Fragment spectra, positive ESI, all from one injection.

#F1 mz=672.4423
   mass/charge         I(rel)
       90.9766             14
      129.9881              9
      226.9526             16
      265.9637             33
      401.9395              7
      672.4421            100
No annotation. RT 1376 s.

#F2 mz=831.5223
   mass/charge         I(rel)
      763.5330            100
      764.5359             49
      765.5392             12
Not annotated. RT 1423 s.

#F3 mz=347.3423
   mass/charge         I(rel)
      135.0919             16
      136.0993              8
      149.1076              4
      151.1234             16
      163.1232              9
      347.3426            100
Composition C23H43N2+; not identified further. RT 1434 s.
Fragment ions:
  135.0919: C8H11N2+
  136.0993: C8H12N2+•
  149.1076: C9H13N2+ (loss of C14H30)
  151.1234: C9H15N2+ (loss of C14H28)
  163.1232: C10H15N2+ (loss of C13H28)
  347.3426: precursor

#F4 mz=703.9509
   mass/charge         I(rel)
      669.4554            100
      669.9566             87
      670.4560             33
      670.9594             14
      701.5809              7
Unknown. RT 1491 s.

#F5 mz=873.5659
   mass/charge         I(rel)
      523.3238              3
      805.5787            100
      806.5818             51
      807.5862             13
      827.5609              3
Unassigned. RT 1558 s.

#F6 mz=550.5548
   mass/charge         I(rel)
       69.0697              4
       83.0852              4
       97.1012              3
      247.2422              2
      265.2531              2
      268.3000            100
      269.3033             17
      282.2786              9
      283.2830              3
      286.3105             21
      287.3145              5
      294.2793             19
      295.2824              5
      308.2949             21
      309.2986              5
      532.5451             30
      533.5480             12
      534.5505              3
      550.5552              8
Composition C36H72NO2+; not identified further. RT 1572 s.
Fragment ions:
  83.0852: C6H11+
  268.3000: C18H38N+
  282.2786: C18H36NO+
  286.3105: C18H40NO+
  294.2793: C19H36NO+
  308.2949: C20H38NO+
  532.5451: C36H70NO+ (loss of H2O)
  550.5552: precursor

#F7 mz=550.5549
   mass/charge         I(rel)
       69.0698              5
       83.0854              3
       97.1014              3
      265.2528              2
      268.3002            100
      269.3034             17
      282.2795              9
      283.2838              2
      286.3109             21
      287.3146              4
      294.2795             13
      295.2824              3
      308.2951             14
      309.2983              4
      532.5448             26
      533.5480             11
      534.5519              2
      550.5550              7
Composition C36H72NO2+; not identified further. RT 1573 s.
Fragment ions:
  69.0698: C5H9+
  268.3002: C18H38N+
  282.2795: C18H36NO+
  286.3109: C18H40NO+
  294.2795: C19H36NO+
  308.2951: C20H38NO+
  532.5448: C36H70NO+ (loss of H2O)
  550.5550: precursor

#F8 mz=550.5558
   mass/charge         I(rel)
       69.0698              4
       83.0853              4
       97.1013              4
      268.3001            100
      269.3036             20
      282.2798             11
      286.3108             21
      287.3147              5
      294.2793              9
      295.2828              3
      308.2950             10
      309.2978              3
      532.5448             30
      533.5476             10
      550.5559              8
Composition C36H72NO2+; not identified further. RT 1574 s.
Fragment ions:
  69.0698: C5H9+
  97.1013: C7H13+
  268.3001: C18H38N+
  282.2798: C18H36NO+
  286.3108: C18H40NO+
  294.2793: C19H36NO+
  308.2950: C20H38NO+
  532.5448: C36H70NO+ (loss of H2O)
  550.5559: precursor

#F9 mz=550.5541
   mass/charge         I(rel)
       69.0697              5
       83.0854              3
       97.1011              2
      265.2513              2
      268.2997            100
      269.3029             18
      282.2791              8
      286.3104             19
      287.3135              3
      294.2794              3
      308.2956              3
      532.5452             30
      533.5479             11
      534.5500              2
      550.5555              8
Composition C36H72NO2+; not identified further. RT 1578 s.
Fragment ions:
  69.0697: C5H9+
  268.2997: C18H38N+
  282.2791: C18H36NO+
  286.3104: C18H40NO+
  532.5452: C36H70NO+ (loss of H2O)
  550.5555: precursor

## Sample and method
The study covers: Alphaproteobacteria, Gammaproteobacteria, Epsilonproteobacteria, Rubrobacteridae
Instrument: maXis
Study design: Sixty difficult-to-grow marine and terrestrial bacterial strains from four phyla were cultivated and their intracellular metabolomes profiled by LC-MS/MS. The aim was to compare metabolic potential across strains and phyla and pre-select promising producers of novel natural products. The design has one extract per strain and no treatment groups.
Extract: acetone extract of biomass
Material: bacterial cells
Method: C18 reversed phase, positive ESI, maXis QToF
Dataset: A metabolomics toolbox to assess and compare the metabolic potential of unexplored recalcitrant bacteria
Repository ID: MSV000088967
